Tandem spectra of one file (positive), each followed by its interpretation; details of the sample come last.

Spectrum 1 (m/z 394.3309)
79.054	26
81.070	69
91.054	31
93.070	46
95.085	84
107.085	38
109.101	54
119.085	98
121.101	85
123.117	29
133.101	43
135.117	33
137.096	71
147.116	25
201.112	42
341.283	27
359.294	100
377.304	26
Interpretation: C24H44NO3+; most likely C24H40O3 as [M+NH4]+. No structure assigned. Retention time: 339 s.
Peaks:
  m/z 377.304 C24H41O3+ loss of NH3
  m/z 359.294 C24H39O2+ loss of H2O + NH3
  m/z 341.283 C24H37O+ loss of 2 H2O + NH3
  m/z 147.116 C11H15+
  m/z 137.096 C9H13O+
  m/z 135.117 C10H15+
  m/z 133.101 C10H13+
  m/z 123.117 C9H15+
  m/z 121.101 C9H13+
  m/z 119.085 C9H11+
  m/z 109.101 C8H13+
  m/z 107.085 C8H11+
  m/z 95.085 C7H11+
  m/z 93.070 C7H9+
  m/z 91.054 C7H7+
  m/z 81.070 C6H9+
  m/z 79.054 C6H7+

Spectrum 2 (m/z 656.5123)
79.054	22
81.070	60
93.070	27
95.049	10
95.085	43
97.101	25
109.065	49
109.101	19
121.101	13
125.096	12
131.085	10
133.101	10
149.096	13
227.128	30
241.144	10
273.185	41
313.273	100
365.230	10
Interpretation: C37H70NO8+; most likely C37H66O8 as [M+NH4]+. No structure assigned. Retention time: 354 s.
Peaks:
  m/z 313.273 C19H37O3+
  m/z 273.185 C18H25O2+
  m/z 241.144 C13H21O4+
  m/z 227.128 C12H19O4+
  m/z 149.096 C10H13O+
  m/z 133.101 C10H13+
  m/z 131.085 C10H11+
  m/z 125.096 C8H13O+
  m/z 121.101 C9H13+
  m/z 109.101 C8H13+
  m/z 109.065 C7H9O+
  m/z 97.101 C7H13+
  m/z 95.085 C7H11+
  m/z 95.049 C6H7O+
  m/z 93.070 C7H9+
  m/z 81.070 C6H9+
  m/z 79.054 C6H7+
Possible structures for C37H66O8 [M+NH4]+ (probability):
  CCCCCCCCCCCCCCCC(=O)OCC(O)COC(=O)CC=CCC1C(O)CC(O)C1C=CC(O)CCCCC, p=0.10
  CCCCCC(O)C=CC1C(O)CC(O)C1CC=CCC(=O)OCC(O)COC(=O)CCCCCCCCCCCCC(C)C, p=0.07
  Bullatalicin, CCCCCCCCCCC(O)C1CCC(C(O)CCC(O)C2CCC(CCCCCCCC(O)CC3=CC(C)OC3=O)O2)O1, p=0.05
  not listed, p=0.78

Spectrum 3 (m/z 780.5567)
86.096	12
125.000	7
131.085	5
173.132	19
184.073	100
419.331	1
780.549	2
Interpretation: PC 36:5, C44H78NO8P, [M+H]+; phosphatidylcholine by its class-specific fragments. Retention time: 347 s.
Peaks:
  m/z 780.549 C44H79NO8P+ precursor
  m/z 184.073 C5H15NO4P+
  m/z 173.132 C13H17+
  m/z 131.085 C10H11+
  m/z 125.000 C2H6O4P+
  m/z 86.096 C5H12N+

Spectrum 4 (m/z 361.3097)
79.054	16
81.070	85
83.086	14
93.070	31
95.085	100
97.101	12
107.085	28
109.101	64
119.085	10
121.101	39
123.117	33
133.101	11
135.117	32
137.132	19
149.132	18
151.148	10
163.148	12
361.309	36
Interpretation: Ion formula C24H41O2+; adduct and structure open. Retention time: 338 s.
Peaks:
  m/z 361.309 C24H41O2+ precursor
  m/z 163.148 C12H19+ loss of C12H22O2
  m/z 151.148 C11H19+
  m/z 149.132 C11H17+
  m/z 137.132 C10H17+
  m/z 135.117 C10H15+
  m/z 133.101 C10H13+
  m/z 123.117 C9H15+
  m/z 121.101 C9H13+
  m/z 119.085 C9H11+
  m/z 109.101 C8H13+
  m/z 107.085 C8H11+
  m/z 97.101 C7H13+
  m/z 95.085 C7H11+
  m/z 93.070 C7H9+
  m/z 83.086 C6H11+
  m/z 81.070 C6H9+
  m/z 79.054 C6H7+

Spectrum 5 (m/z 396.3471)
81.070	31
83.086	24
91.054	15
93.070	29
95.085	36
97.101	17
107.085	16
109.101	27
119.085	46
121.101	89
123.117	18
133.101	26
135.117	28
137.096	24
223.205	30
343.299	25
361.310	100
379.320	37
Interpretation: C24H46NO3+; most likely C24H42O3 as [M+NH4]+. No structure assigned. Retention time: 345 s.
Peaks:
  m/z 379.320 C24H43O3+ loss of NH3
  m/z 361.310 C24H41O2+ loss of H2O + NH3
  m/z 343.299 C24H39O+ loss of 2 H2O + NH3
  m/z 223.205 C15H27O+ loss of C9H19NO2
  m/z 137.096 C9H13O+
  m/z 135.117 C10H15+
  m/z 133.101 C10H13+
  m/z 123.117 C9H15+
  m/z 121.101 C9H13+
  m/z 119.085 C9H11+
  m/z 109.101 C8H13+
  m/z 107.085 C8H11+
  m/z 97.101 C7H13+
  m/z 95.085 C7H11+
  m/z 93.070 C7H9+
  m/z 91.054 C7H7+
  m/z 83.086 C6H11+
  m/z 81.070 C6H9+

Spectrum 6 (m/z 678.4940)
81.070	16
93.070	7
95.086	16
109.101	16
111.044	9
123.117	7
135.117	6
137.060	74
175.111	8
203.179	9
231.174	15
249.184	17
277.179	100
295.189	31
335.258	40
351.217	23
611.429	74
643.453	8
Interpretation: Ion formula C37H69NNaO8+; adduct and structure open. This ion alone may not settle the call. Retention time: 353 s.
Peaks:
  m/z 351.217 C20H31O5+
  m/z 335.258 C21H35O3+
  m/z 295.189 C17H27O4+
  m/z 277.179 C17H25O3+
  m/z 249.184 C16H25O2+
  m/z 231.174 C16H23O+
  m/z 203.179 C15H23+
  m/z 175.111 C12H15O+
  m/z 137.060 C8H9O2+
  m/z 135.117 C10H15+
  m/z 123.117 C9H15+
  m/z 111.044 C6H7O2+
  m/z 109.101 C8H13+
  m/z 95.086 C7H11+
  m/z 93.070 C7H9+
  m/z 81.070 C6H9+

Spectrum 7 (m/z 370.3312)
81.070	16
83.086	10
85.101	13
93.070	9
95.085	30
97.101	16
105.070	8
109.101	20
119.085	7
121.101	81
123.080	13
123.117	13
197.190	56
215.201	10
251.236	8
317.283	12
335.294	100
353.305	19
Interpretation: C22H44NO3+; most likely C22H40O3 as [M+NH4]+. No structure assigned. Retention time: 344 s.
Peaks:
  m/z 353.305 C22H41O3+ loss of NH3
  m/z 335.294 C22H39O2+ loss of H2O + NH3
  m/z 317.283 C22H37O+ loss of 2 H2O + NH3
  m/z 251.236 C17H31O+ loss of C5H13NO2
  m/z 215.201 C13H27O2+ loss of C9H17NO
  m/z 197.190 C13H25O+ loss of C9H19NO2
  m/z 123.117 C9H15+
  m/z 123.080 C8H11O+
  m/z 121.101 C9H13+
  m/z 119.085 C9H11+
  m/z 109.101 C8H13+
  m/z 105.070 C8H9+
  m/z 97.101 C7H13+
  m/z 95.085 C7H11+
  m/z 93.070 C7H9+
  m/z 85.101 C6H13+
  m/z 83.086 C6H11+
  m/z 81.070 C6H9+

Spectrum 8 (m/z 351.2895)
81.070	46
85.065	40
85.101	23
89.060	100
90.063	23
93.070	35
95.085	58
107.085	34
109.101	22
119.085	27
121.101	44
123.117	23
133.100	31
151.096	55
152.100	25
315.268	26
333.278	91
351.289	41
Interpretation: Ion formula C22H39O3+; adduct and structure open. Retention time: 336 s.
Peaks:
  m/z 351.289 C22H39O3+ precursor
  m/z 333.278 C22H37O2+ loss of H2O
  m/z 315.268 C22H35O+ loss of 2 H2O
  m/z 133.100 C10H13+
  m/z 123.117 C9H15+
  m/z 121.101 C9H13+
  m/z 119.085 C9H11+
  m/z 109.101 C8H13+
  m/z 107.085 C8H11+
  m/z 95.085 C7H11+
  m/z 93.070 C7H9+
  m/z 85.101 C6H13+
  m/z 85.065 C5H9O+
  m/z 81.070 C6H9+

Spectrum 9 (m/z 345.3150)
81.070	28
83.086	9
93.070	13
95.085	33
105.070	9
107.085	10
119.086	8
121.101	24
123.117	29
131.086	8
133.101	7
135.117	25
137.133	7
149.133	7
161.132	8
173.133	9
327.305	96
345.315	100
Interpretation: Ion formula C24H41O+; adduct and structure open. Retention time: 348 s.
Peaks:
  m/z 345.315 C24H41O+ precursor
  m/z 327.305 C24H39+ loss of H2O
  m/z 173.133 C13H17+ loss of C11H24O
  m/z 161.132 C12H17+ loss of C12H24O
  m/z 149.133 C11H17+ loss of C13H24O
  m/z 137.133 C10H17+
  m/z 135.117 C10H15+
  m/z 133.101 C10H13+
  m/z 131.086 C10H11+
  m/z 123.117 C9H15+
  m/z 121.101 C9H13+
  m/z 119.086 C9H11+
  m/z 107.085 C8H11+
  m/z 105.070 C8H9+
  m/z 95.085 C7H11+
  m/z 93.070 C7H9+
  m/z 83.086 C6H11+
  m/z 81.070 C6H9+

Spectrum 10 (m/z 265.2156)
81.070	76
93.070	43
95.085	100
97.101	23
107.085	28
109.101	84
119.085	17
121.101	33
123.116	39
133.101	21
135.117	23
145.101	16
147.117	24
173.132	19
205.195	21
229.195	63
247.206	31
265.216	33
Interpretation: Ion formula C17H29O2+; adduct and structure open. Retention time: 340 s.
Peaks:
  m/z 265.216 C17H29O2+ precursor
  m/z 247.206 C17H27O+ loss of H2O
  m/z 229.195 C17H25+ loss of 2 H2O
  m/z 205.195 C15H25+ loss of C2H4O2
  m/z 147.117 C11H15+ loss of C6H14O2
  m/z 145.101 C11H13+ loss of C6H16O2
  m/z 135.117 C10H15+ loss of C7H14O2
  m/z 133.101 C10H13+ loss of C7H16O2
  m/z 123.116 C9H15+ loss of C8H14O2
  m/z 121.101 C9H13+ loss of C8H16O2
  m/z 119.085 C9H11+ loss of C8H18O2
  m/z 109.101 C8H13+ loss of C9H16O2
  m/z 107.085 C8H11+ loss of C9H18O2
  m/z 97.101 C7H13+ loss of C10H16O2
  m/z 95.085 C7H11+ loss of C10H18O2
  m/z 93.070 C7H9+ loss of C10H20O2
  m/z 81.070 C6H9+ loss of C11H20O2

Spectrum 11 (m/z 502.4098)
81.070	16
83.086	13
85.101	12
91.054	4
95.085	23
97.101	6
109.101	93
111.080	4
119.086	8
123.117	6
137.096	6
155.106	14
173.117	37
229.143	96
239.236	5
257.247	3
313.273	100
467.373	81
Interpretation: Tentative composition C28H56NO6+. Retention time: 353 s.
Peaks:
  m/z 467.373 C28H51O5+ loss of H2O + NH3
  m/z 313.273 C19H37O3+ loss of C9H19NO3
  m/z 239.236 C16H31O+
  m/z 229.143 C12H21O4+
  m/z 173.117 C9H17O3+
  m/z 155.106 C9H15O2+
  m/z 137.096 C9H13O+
  m/z 123.117 C9H15+
  m/z 119.086 C9H11+
  m/z 111.080 C7H11O+
  m/z 109.101 C8H13+
  m/z 97.101 C7H13+
  m/z 95.085 C7H11+
  m/z 85.101 C6H13+
  m/z 83.086 C6H11+
  m/z 81.070 C6H9+

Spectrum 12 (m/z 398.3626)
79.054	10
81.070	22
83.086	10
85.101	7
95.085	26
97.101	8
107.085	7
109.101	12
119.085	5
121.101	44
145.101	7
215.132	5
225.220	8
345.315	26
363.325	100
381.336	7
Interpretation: C24H48NO3+; most likely C24H44O3 as [M+NH4]+. No structure assigned. Retention time: 356 s.
Peaks:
  m/z 381.336 C24H45O3+ loss of NH3
  m/z 363.325 C24H43O2+ loss of H2O + NH3
  m/z 345.315 C24H41O+ loss of 2 H2O + NH3
  m/z 225.220 C15H29O+ loss of C9H19NO2
  m/z 145.101 C11H13+
  m/z 121.101 C9H13+
  m/z 119.085 C9H11+
  m/z 109.101 C8H13+
  m/z 107.085 C8H11+
  m/z 97.101 C7H13+
  m/z 95.085 C7H11+
  m/z 85.101 C6H13+
  m/z 83.086 C6H11+
  m/z 81.070 C6H9+
  m/z 79.054 C6H7+

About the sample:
Species: Cucumis melo and Bacillus subtilis
Mass spectrometer: Q Exactive
Preparation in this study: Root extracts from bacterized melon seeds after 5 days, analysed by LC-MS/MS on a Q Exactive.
Material: seed root
Time: 5 days
Setting: root position: inicio
Genotype: pks knockout
Data set: Bacterized roots 3
MassIVE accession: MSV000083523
